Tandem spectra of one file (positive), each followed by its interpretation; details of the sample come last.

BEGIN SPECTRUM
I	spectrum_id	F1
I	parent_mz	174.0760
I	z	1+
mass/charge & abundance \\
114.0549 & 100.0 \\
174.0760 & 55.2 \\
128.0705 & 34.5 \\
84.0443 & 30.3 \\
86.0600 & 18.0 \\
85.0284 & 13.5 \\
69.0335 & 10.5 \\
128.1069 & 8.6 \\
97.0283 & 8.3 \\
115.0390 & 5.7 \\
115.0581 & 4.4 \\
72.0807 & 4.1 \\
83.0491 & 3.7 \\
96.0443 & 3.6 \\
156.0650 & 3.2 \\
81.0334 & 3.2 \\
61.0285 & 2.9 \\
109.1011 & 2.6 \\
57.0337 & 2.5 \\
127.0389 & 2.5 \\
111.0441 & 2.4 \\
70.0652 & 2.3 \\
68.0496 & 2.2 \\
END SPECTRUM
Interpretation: The ion is C7H12NO4+. Confidence 1.00. Eluted at 82 s.
Peak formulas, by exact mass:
- 69.0335 C4H5O+
- 72.0807 C4H10N+
- 84.0443 C4H6NO+ loss of C3H6O3
- 85.0284 C4H5O2+ loss of C3H7NO2
- 86.0600 C4H8NO+ loss of C3H4O3
- 97.0283 C5H5O2+ loss of C2H7NO2
- 114.0549 C5H8NO2+ loss of C2H4O2
- 115.0390 C5H7O3+ loss of C2H5NO
- 128.0705 C6H10NO2+ loss of CH2O2
- 174.0760 C7H12NO4+ precursor

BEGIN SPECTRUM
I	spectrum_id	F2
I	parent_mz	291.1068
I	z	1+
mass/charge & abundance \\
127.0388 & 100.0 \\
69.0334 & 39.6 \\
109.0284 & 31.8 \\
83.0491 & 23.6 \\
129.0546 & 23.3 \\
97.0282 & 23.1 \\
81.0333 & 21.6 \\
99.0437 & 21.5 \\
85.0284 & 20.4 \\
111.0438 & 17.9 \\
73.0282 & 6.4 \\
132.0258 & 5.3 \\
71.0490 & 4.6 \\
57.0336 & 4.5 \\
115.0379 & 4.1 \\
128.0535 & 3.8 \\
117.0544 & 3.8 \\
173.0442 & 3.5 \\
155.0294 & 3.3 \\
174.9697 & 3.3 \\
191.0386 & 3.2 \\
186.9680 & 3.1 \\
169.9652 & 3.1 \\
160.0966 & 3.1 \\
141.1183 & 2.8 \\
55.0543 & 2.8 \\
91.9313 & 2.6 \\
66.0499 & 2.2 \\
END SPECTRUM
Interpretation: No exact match. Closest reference: Palatinose, O=C(CO)C(O)C(O)C(O)COC1OC(CO)C(O)C(O)C1O ([M+H-H2O]+ 325.1129), shifted by -34.0055 (-H2O2). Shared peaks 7, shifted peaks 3. That gives C12H19O8+. The scaffold is a hypothesis. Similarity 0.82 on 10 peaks. Eluted at 85 s.
Peak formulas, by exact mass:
- 69.0334 C4H5O+
- 73.0282 C3H5O2+
- 81.0333 C5H5O+
- 85.0284 C4H5O2+
- 97.0282 C5H5O2+
- 99.0437 C5H7O2+
- 109.0284 C6H5O2+
- 111.0438 C6H7O2+
- 115.0379 C5H7O3+
- 127.0388 C6H7O3+
- 129.0546 C6H9O3+

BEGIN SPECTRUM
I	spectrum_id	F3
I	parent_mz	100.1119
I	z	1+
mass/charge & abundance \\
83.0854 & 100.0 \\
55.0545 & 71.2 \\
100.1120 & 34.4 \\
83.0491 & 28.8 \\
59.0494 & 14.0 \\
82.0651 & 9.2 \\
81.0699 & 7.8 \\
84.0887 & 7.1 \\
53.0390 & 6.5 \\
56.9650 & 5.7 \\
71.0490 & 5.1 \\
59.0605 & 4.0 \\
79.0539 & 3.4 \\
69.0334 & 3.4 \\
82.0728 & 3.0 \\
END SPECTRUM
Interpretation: The ion is C6H14N+. Confidence 1.00. Eluted at 82 s.
Peak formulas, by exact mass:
- 53.0390 C4H5+ loss of C2H9N
- 55.0545 C4H7+ loss of C2H7N
- 83.0854 C6H11+ loss of NH3
- 100.1120 C6H14N+ precursor

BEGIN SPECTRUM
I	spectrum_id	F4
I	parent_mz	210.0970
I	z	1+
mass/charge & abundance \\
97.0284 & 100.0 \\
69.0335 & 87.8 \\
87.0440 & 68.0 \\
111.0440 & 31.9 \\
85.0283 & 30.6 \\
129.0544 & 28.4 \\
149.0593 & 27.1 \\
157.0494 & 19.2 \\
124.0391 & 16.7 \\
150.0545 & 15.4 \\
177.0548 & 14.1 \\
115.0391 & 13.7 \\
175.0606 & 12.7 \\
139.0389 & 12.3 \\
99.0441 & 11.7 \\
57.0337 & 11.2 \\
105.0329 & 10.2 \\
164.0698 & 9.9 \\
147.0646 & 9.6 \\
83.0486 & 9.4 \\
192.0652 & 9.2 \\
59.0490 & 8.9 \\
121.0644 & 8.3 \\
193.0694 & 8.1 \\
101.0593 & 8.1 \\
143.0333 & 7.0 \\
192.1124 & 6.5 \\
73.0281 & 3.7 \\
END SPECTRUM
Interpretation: C7H16NO6+; most likely C7H12O6 as [M+NH4]+. No structure assigned. Confidence 0.97. Eluted at 82 s.
Peak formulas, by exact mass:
- 57.0337 C3H5O+
- 59.0490 C3H7O+
- 69.0335 C4H5O+
- 83.0486 C5H7O+
- 85.0283 C4H5O2+
- 87.0440 C4H7O2+
- 97.0284 C5H5O2+
- 99.0441 C5H7O2+
- 101.0593 C5H9O2+
- 111.0440 C6H7O2+ loss of CH9NO4
- 115.0391 C5H7O3+ loss of C2H9NO3
- 129.0544 C6H9O3+ loss of CH7NO3
- 139.0389 C7H7O3+ loss of H9NO3
- 143.0333 C6H7O4+ loss of CH9NO2
- 147.0646 C6H11O4+ loss of CH5NO2
- 157.0494 C7H9O4+ loss of 2 H2O + NH3
- 175.0606 C7H11O5+ loss of H2O + NH3

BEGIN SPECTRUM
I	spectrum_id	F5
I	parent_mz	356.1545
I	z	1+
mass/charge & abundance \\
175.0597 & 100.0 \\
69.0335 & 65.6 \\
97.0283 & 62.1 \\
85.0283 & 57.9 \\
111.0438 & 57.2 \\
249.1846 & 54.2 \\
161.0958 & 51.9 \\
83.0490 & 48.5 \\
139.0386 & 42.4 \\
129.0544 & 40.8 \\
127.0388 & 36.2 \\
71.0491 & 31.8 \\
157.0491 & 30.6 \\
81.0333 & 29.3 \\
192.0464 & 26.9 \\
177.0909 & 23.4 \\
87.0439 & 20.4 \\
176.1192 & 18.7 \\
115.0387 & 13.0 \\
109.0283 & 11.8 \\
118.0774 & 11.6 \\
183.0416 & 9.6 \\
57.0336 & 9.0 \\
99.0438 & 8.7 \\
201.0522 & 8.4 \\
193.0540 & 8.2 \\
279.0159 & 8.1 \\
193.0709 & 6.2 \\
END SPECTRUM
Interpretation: C13H26NO10+; most likely C13H22O10 as [M+NH4]+. No structure assigned. Confidence 1.00. Eluted at 84 s.
Peak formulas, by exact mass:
- 57.0336 C3H5O+
- 69.0335 C4H5O+
- 71.0491 C4H7O+
- 81.0333 C5H5O+
- 83.0490 C5H7O+
- 85.0283 C4H5O2+
- 87.0439 C4H7O2+
- 97.0283 C5H5O2+
- 99.0438 C5H7O2+
- 109.0283 C6H5O2+
- 111.0438 C6H7O2+
- 115.0387 C5H7O3+
- 118.0774 C9H10+•
- 127.0388 C6H7O3+
- 129.0544 C6H9O3+
- 139.0386 C7H7O3+
- 157.0491 C7H9O4+
- 161.0958 C11H13O+
- 175.0597 C7H11O5+
- 176.1192 C12H16O+•
- 177.0909 C11H13O2+
- 193.0709 C7H13O6+

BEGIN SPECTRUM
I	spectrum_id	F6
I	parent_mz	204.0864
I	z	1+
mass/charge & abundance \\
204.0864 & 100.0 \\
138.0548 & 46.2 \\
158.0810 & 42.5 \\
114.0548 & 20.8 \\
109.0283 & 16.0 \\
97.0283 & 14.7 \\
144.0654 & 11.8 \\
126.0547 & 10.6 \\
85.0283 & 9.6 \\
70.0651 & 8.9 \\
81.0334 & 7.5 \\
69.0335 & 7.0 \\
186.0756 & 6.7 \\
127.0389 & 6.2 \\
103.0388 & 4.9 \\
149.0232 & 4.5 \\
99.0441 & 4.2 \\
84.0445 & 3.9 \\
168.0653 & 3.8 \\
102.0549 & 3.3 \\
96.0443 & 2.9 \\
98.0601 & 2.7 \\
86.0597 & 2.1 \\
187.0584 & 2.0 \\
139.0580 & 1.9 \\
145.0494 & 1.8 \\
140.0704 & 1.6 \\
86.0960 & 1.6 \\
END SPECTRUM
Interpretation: The ion is C8H14NO5+. Confidence 1.00. Eluted at 83 s.
Ranked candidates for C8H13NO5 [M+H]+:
- 1-(3-carboxy-3-hydroxypropyl)azetidine-2-carboxylic acid, O=C(O)C(O)CCN1CCC1C(=O)O: 36%
- something else: 64%
Peak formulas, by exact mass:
- 69.0335 C4H5O+
- 70.0651 C4H8N+
- 81.0334 C5H5O+
- 84.0445 C4H6NO+
- 85.0283 C4H5O2+
- 86.0597 C4H8NO+
- 96.0443 C5H6NO+
- 97.0283 C5H5O2+
- 98.0601 C5H8NO+
- 99.0441 C5H7O2+
- 102.0549 C4H8NO2+
- 103.0388 C4H7O3+
- 109.0283 C6H5O2+ loss of C2H9NO3
- 114.0548 C5H8NO2+ loss of C3H6O3
- 126.0547 C6H8NO2+ loss of C2H6O3
- 127.0389 C6H7O3+ loss of C2H7NO2
- 138.0548 C7H8NO2+ loss of CH6O3
- 144.0654 C6H10NO3+ loss of C2H4O2
- 158.0810 C7H12NO3+ loss of CH2O2
- 168.0653 C8H10NO3+ loss of 2 H2O
- 186.0756 C8H12NO4+ loss of H2O
- 204.0864 C8H14NO5+ precursor

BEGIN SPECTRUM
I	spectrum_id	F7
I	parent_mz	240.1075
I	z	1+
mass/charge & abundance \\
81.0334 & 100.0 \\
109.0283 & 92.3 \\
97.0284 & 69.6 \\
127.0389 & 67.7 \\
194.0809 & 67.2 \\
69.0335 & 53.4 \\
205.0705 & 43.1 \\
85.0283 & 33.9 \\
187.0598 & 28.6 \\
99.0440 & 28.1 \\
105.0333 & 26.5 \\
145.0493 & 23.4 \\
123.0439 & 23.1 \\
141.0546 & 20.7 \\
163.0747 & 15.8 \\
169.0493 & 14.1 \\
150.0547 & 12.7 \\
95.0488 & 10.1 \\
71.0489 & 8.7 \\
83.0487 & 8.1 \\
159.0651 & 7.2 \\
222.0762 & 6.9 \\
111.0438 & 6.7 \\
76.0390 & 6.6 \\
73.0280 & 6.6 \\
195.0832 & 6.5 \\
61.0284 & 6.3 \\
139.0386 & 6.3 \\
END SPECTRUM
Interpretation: C8H18NO7+; most likely C8H14O7 as [M+NH4]+. No structure assigned. Confidence 0.98. Eluted at 82 s.
Peak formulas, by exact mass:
- 61.0284 C2H5O2+
- 69.0335 C4H5O+
- 71.0489 C4H7O+
- 73.0280 C3H5O2+
- 81.0334 C5H5O+
- 83.0487 C5H7O+
- 85.0283 C4H5O2+
- 95.0488 C6H7O+
- 97.0284 C5H5O2+
- 99.0440 C5H7O2+
- 105.0333 C7H5O+
- 109.0283 C6H5O2+
- 111.0438 C6H7O2+
- 123.0439 C7H7O2+
- 127.0389 C6H7O3+
- 139.0386 C7H7O3+
- 141.0546 C7H9O3+ loss of CH9NO4
- 145.0493 C6H9O4+ loss of C2H9NO3
- 150.0547 C8H8NO2+ loss of H10O5
- 159.0651 C7H11O4+ loss of CH7NO3
- 169.0493 C8H9O4+ loss of H9NO3
- 187.0598 C8H11O5+ loss of 2 H2O + NH3
- 205.0705 C8H13O6+ loss of H2O + NH3

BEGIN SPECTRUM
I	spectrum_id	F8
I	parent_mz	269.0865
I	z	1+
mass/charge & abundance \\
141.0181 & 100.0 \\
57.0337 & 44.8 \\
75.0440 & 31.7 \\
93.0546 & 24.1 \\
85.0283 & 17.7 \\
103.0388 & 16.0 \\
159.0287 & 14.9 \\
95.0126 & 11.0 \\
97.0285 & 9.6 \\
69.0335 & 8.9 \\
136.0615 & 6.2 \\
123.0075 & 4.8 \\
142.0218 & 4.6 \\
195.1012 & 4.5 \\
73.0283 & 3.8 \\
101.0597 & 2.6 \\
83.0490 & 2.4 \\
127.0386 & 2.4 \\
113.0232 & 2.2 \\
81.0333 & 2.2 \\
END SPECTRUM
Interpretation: C9H17O9+; most likely C9H16O9 as [M+H]+. No structure assigned. Confidence 0.98. Eluted at 87 s.
Ranked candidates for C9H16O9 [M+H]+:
- O=C(O)C1OC(OCC(O)CO)C(O)C(O)C1O (in silico): 6%
- O=C(O)C1OC(OC(CO)CO)C(O)C(O)C1O (in silico): 5%
- something else: 89%
Peak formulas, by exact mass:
- 57.0337 C3H5O+
- 69.0335 C4H5O+
- 75.0440 C3H7O2+
- 85.0283 C4H5O2+
- 93.0546 C3H9O3+
- 95.0126 C5H3O2+
- 97.0285 C5H5O2+
- 103.0388 C4H7O3+
- 141.0181 C6H5O4+
- 159.0287 C6H7O5+

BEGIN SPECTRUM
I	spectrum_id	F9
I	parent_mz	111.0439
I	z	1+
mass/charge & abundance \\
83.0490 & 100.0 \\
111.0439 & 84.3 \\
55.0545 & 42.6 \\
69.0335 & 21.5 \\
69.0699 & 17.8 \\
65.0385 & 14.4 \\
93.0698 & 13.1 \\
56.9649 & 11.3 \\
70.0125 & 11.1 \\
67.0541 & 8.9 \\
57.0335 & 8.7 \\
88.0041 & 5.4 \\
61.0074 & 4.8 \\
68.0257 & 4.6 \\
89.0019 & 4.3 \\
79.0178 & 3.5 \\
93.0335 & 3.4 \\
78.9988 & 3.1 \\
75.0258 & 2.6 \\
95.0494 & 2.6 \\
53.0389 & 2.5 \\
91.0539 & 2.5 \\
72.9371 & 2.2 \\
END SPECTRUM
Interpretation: The ion is C6H7O2+. Confidence 0.98. Eluted at 89 s.
Peak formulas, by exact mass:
- 55.0545 C4H7+ loss of C2O2
- 57.0335 C3H5O+ loss of C3H2O
- 65.0385 C5H5+ loss of CH2O2
- 67.0541 C5H7+ loss of CO2
- 69.0335 C4H5O+ loss of C2H2O
- 83.0490 C5H7O+ loss of CO
- 111.0439 C6H7O2+ precursor

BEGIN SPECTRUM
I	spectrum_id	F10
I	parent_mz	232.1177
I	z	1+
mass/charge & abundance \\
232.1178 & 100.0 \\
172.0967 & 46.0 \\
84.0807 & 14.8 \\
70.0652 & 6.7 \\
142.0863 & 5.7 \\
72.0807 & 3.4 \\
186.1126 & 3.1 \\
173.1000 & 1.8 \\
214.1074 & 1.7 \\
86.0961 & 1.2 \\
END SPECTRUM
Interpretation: The ion is C10H18NO5+. Confidence 0.99. Eluted at 81 s.
Peak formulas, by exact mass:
- 70.0652 C4H8N+
- 72.0807 C4H10N+
- 84.0807 C5H10N+
- 142.0863 C7H12NO2+ loss of C3H6O3
- 172.0967 C8H14NO3+ loss of C2H4O2
- 186.1126 C9H16NO3+ loss of CH2O2
- 232.1178 C10H18NO5+ precursor

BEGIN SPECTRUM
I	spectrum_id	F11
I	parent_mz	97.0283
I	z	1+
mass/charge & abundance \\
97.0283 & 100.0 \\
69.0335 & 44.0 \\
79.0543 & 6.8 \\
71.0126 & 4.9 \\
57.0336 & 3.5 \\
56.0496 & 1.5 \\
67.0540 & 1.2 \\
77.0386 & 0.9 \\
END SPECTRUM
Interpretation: The ion is C5H5O2+. May be an in-source fragment. Confidence 1.00. Eluted at 85 s.
Peak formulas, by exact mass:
- 69.0335 C4H5O+ loss of CO
- 71.0126 C3H3O2+ loss of C2H2
- 97.0283 C5H5O2+ precursor

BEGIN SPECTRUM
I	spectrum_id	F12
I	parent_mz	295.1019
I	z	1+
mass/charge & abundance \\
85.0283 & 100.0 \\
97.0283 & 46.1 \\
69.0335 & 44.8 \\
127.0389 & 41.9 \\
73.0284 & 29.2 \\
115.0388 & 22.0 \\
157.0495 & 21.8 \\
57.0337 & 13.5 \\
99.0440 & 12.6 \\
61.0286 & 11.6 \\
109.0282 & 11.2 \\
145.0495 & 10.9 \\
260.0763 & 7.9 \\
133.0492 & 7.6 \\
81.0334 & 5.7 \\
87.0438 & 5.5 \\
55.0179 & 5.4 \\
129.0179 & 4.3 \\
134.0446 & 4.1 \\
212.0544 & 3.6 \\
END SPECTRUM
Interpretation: The ion is C11H19O9+. Confidence 1.00. Eluted at 87 s.
Ranked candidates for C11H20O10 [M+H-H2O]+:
- Vicianose, OC1COC(OCC2OC(O)C(O)C(O)C2O)C(O)C1O: 15%
- O=CC(O)C(O)C(O)COC1OC(CO)C(O)C(O)C1O: 3%
- something else: 82%
Peak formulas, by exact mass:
- 55.0179 C3H3O+
- 57.0337 C3H5O+
- 61.0286 C2H5O2+
- 69.0335 C4H5O+
- 73.0284 C3H5O2+
- 81.0334 C5H5O+
- 85.0283 C4H5O2+
- 87.0438 C4H7O2+
- 97.0283 C5H5O2+
- 99.0440 C5H7O2+
- 109.0282 C6H5O2+
- 115.0388 C5H7O3+
- 127.0389 C6H7O3+
- 129.0179 C5H5O4+
- 133.0492 C5H9O4+
- 145.0495 C6H9O4+
- 157.0495 C7H9O4+

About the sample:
The study covers: Aspergillaceae sp., Meruliaceae sp.
Mass spectrometer: Q Exactive Plus
Preparation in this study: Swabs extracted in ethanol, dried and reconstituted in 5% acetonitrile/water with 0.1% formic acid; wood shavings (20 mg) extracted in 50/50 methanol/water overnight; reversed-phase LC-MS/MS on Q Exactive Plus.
Extract: 50/50 methanol/water
Material: unwetted wood shavings
Project: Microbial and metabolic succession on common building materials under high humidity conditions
Keywords: metabolomics, built environment, wood
Repository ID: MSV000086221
